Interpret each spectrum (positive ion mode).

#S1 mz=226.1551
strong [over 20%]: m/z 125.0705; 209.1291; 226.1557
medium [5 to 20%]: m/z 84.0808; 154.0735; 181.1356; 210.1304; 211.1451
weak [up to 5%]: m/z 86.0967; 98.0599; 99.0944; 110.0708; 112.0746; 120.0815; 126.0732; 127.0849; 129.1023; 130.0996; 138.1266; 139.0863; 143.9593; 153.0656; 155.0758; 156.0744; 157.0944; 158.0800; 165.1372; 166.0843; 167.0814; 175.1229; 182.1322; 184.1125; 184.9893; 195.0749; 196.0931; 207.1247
Ion C11H20N3O2+, likely [M+H]+ of C11H19N3O2; structure open. Estimated probability 0.87. Retention 0.5 min.
Peak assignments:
84.0808 C5H10N+
86.0967 C5H12N+
120.0815 C8H10N+
125.0705 C6H9N2O+
154.0735 C7H10N2O2+•
209.1291 C11H17N2O2+ (loss of NH3)
226.1557 precursor
Structure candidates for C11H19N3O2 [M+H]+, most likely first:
NCCCCC1NC(=O)C2CCCN2C1=O (39%)
other (61%)

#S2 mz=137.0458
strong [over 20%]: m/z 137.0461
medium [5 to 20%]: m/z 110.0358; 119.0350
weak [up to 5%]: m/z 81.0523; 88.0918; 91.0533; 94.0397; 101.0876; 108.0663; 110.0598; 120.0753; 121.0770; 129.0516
Ion C5H5N4O+, likely [M+H]+ of C5H4N4O; structure open. Estimated probability 0.95. Retention 0.6 min.
Peak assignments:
94.0397 C4H4N3+ (loss of HNCO)
110.0358 C4H4N3O+ (loss of HCN)
119.0350 C5H3N4+ (loss of H2O)
137.0461 precursor
Structure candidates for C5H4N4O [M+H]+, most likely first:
Allopurinol, Oc1ncnc2n[nH]cc12 (34%)
Hypoxanthine, Oc1ncnc2nc[nH]c12 (6%)
2-Hydroxypurine, O=c1ncc2[nH]cnc2[nH]1 (5%)
other (55%)

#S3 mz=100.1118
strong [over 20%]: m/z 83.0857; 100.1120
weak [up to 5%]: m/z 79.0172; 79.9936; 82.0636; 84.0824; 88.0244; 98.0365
Ion formula C6H14N+; adduct and structure open. Estimated probability 1.00. Retention 0.6 min.
Peak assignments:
83.0857 C6H11+ (loss of NH3)
100.1120 precursor

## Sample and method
Sample origin: Eggerthella lenta
Instrument: maXis
Preparation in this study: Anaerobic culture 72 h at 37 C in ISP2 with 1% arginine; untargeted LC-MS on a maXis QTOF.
Strain: CC75D52
Medium: ISP2 with 1% arginine
Time: 72 h
Setting: anaerobic, 37 C
Method: maXis
Data set: UCSF E lenta cultures of 30 isolates
MassIVE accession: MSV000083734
